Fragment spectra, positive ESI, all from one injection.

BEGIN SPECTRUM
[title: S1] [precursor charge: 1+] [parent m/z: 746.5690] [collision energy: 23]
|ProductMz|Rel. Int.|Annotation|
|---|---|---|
|184.0732|1000|C5H15NO4P+|
|605.5894|67||
END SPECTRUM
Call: Ion C41H81NO8P+, likely [M+H]+ of C41H80NO8P; structure open. RT 504 s.

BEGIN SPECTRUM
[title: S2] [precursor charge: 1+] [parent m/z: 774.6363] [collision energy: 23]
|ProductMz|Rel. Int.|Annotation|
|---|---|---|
|184.0732|1000|C5H15NO4P+|
END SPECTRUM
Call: Ion C44H89NO7P+, likely [M+H]+ of C44H88NO7P; structure open. RT 511 s.

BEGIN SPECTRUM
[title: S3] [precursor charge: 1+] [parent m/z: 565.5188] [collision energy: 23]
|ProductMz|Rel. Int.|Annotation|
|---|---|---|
|71.0855|26|C5H11+|
|81.0698|20|C6H9+|
|83.0855|20|C6H11+|
|85.1012|19|C6H13+|
|95.0855|25|C7H11+|
|97.1011|17|C7H13+|
|109.1011|19|C8H13+|
|111.1167|7|C8H15+|
|123.1168|16|C9H15+|
|137.1324|10|C10H17+|
|221.2257|5|C16H29+|
|239.2368|34|C16H31O+|
|253.2524|29|C17H33O+|
|299.3054|6||
|327.3366|6||
|565.5180|1000|precursor|
END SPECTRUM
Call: Ion formula C36H69O4+; adduct and structure open. RT 519 s.

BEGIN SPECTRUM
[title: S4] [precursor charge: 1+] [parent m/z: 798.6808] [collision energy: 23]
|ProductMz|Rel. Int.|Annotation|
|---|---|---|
|184.0733|1000||
|202.0894|23||
|207.9983|84||
|252.2689|22||
|264.2685|404|C18H34N+|
|278.2842|83|C19H36N+|
|282.2796|31||
|588.6104|37||
|600.6072|170|C41H78NO+|
|602.6252|42|C41H80NO+|
|615.5273|26||
|618.6172|408|C41H80NO2+|
|657.5800|76||
|739.5168|45||
|780.6695|276|C47H90NO7+ (loss of H2O)|
END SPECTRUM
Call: [M+H]+ of HexCer 18:1;O2/23:0, C47H91NO8 (rule-based lipid annotation). Double-bond positions are not determined. RT 504 s.

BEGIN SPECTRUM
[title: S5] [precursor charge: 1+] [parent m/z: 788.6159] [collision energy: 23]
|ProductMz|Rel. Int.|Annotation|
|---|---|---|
|184.0732|1000|C5H15NO4P+|
|185.0769|25||
|647.5970|38||
|788.6127|245|precursor|
END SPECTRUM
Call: Ion C44H87NO8P+, likely [M+H]+ of C44H86NO8P; structure open. RT 518 s.

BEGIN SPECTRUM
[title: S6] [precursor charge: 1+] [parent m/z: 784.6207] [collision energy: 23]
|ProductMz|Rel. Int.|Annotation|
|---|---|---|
|184.0731|1000|C5H15NO4P+|
|264.2681|33||
|601.5130|21||
|604.6013|38||
|643.5626|36||
|725.5018|48||
|766.6555|24||
|784.6264|183|precursor|
END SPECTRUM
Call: Ion C45H87NO7P+, likely [M+H]+ of C45H86NO7P; structure open. RT 493 s.

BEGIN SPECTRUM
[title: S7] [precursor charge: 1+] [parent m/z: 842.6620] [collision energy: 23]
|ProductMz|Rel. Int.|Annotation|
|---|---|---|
|184.0732|1000|C5H15NO4P+|
|657.5817|35||
|842.6643|270|precursor|
END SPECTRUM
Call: Level 3: PC 40:2 | C48H92NO8P | [M+H]+. RT 523 s.

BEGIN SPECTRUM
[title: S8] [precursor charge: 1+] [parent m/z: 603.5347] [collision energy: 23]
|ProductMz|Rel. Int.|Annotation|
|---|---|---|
|69.0699|12|C5H9+|
|81.0700|27|C6H9+|
|83.0856|18|C6H11+|
|85.1012|8|C6H13+|
|95.0857|35|C7H11+|
|97.1013|21|C7H13+|
|109.1009|11|C8H13+|
|121.1012|14|C9H13+|
|123.1169|12|C9H15+|
|149.1327|11|C11H17+|
|151.1485|11|C11H19+|
|247.2420|13|C18H31+|
|253.0097|7||
|265.2525|50|C18H33O+|
|341.3029|8||
|603.5345|1000|precursor|
END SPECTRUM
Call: Ion C39H71O4+, likely [M+H-H2O]+ of C39H72O5; structure open. RT 522 s.

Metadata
Species: Homo sapiens
Mass spectrometer: Thermo Orbitrap Exploris 240
Preparation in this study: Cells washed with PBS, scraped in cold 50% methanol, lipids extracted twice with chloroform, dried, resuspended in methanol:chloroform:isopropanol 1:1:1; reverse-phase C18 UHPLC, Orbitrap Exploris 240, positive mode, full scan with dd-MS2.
Run details: material: cultured fibroblast cells; treatment: HCMV infection (TB40/E-GFP); time: 72 hours post infection; strain: HFF-hTERT fibroblasts; sample source: Primary human fibroblast cells (HFF)
Project: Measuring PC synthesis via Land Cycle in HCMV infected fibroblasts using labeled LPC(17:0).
